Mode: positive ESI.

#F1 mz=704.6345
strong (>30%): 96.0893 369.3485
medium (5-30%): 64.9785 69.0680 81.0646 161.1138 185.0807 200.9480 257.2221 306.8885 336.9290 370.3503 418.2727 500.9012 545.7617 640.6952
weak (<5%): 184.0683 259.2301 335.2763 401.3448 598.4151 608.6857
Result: CE 21:4, C48H78O2, [M+NH4]+; cholesteryl ester by its class-specific fragments. The chain is known only by its carbons and double bonds.

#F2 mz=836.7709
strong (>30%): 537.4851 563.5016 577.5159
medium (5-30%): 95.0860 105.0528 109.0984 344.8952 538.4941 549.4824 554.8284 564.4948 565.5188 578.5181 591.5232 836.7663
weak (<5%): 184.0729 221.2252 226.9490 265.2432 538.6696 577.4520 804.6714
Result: Level 3: TG 49:1 | C52H98O6 | [M+NH4]+.
Peaks: m/z 836.7663 C52H102NO6+ precursor; m/z 591.5232 C37H69NO4+•; m/z 577.5159 C37H69O4+; m/z 565.5188 C36H69O4+; m/z 563.5016 C36H67O4+; m/z 537.4851 C34H65O4+; m/z 95.0860 C7H11+

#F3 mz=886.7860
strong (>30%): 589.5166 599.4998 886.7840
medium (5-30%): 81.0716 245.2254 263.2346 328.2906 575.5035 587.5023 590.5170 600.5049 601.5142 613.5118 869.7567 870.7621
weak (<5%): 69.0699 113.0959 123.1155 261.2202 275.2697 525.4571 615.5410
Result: Lipid: TG 53:4 (C56H100O6, [M+NH4]+).
Peaks: m/z 886.7840 C56H104NO6+ precursor; m/z 869.7567 C56H101O6+ (NH3 lost); m/z 599.4998 C39H67O4+; m/z 589.5166 C38H69O4+; m/z 587.5023 C38H67O4+; m/z 575.5035 C37H67O4+; m/z 261.2202 C18H29O+; m/z 245.2254 C18H29+; m/z 69.0699 C5H9+

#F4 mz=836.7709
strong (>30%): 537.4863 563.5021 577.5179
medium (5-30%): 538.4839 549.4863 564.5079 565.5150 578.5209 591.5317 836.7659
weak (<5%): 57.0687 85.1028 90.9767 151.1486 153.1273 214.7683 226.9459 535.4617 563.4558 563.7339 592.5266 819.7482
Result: [M+NH4]+ of TG 49:1, C52H98O6 (rule-based lipid annotation). Only the total of carbons and double bonds is known.
Peaks: m/z 836.7659 C52H102NO6+ precursor; m/z 591.5317 C38H71O4+; m/z 577.5179 C37H69O4+; m/z 563.5021 C36H67O4+; m/z 549.4863 C35H65O4+; m/z 538.4839 C33H64NO4+; m/z 537.4863 C34H65O4+

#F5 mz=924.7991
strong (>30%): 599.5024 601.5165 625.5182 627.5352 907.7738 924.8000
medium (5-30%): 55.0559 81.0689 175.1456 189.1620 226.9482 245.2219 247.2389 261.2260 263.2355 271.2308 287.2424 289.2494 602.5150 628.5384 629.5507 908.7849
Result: Lipid: TG 56:6 (C59H102O6, [M+NH4]+). Sum composition; the individual chains are not resolved.
Peaks: m/z 924.8000 C59H106NO6+ precursor; m/z 907.7738 C59H103O6+ (NH3 lost); m/z 629.5507 C41H73O4+; m/z 627.5352 C41H71O4+; m/z 625.5182 C41H69O4+; m/z 602.5150 C38H68NO4+; m/z 601.5165 C39H69O4+; m/z 599.5024 C39H67O4+; m/z 263.2355 C18H31O+; m/z 81.0689 C6H9+

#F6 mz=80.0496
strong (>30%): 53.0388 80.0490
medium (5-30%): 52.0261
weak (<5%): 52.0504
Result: Composition C5H6N+; not identified further. (p = 0.92).
Peaks: m/z 80.0490 C5H6N+ precursor; m/z 53.0388 C4H5+ (HCN lost)

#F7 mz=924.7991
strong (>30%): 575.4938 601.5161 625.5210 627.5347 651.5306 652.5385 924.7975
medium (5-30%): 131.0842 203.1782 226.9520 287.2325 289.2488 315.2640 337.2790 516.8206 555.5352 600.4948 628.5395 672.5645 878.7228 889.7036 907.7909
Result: triacylglycerol; TG 56:6; C59H102O6; [M+NH4]+.
Peaks: m/z 924.7975 C59H106NO6+ precursor; m/z 672.5645 C43H76O5+•; m/z 652.5385 C43H72O4+•; m/z 651.5306 C43H71O4+; m/z 627.5347 C41H71O4+; m/z 601.5161 C39H69O4+; m/z 555.5352 C35H71O4+; m/z 203.1782 C15H23+

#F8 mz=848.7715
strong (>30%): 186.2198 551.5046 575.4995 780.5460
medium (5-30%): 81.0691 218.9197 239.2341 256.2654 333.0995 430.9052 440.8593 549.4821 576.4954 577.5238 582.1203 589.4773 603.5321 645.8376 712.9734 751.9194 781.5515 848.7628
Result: Level 3: TG 50:2 | C53H98O6 | [M+NH4]+.
Peaks: m/z 848.7628 C53H102NO6+ precursor; m/z 603.5321 C39H71O4+; m/z 576.4954 C36H66NO4+; m/z 81.0691 C6H9+

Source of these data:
Source: Homo sapiens
Acquired on: 6545 Q-TOF LC/MS
Study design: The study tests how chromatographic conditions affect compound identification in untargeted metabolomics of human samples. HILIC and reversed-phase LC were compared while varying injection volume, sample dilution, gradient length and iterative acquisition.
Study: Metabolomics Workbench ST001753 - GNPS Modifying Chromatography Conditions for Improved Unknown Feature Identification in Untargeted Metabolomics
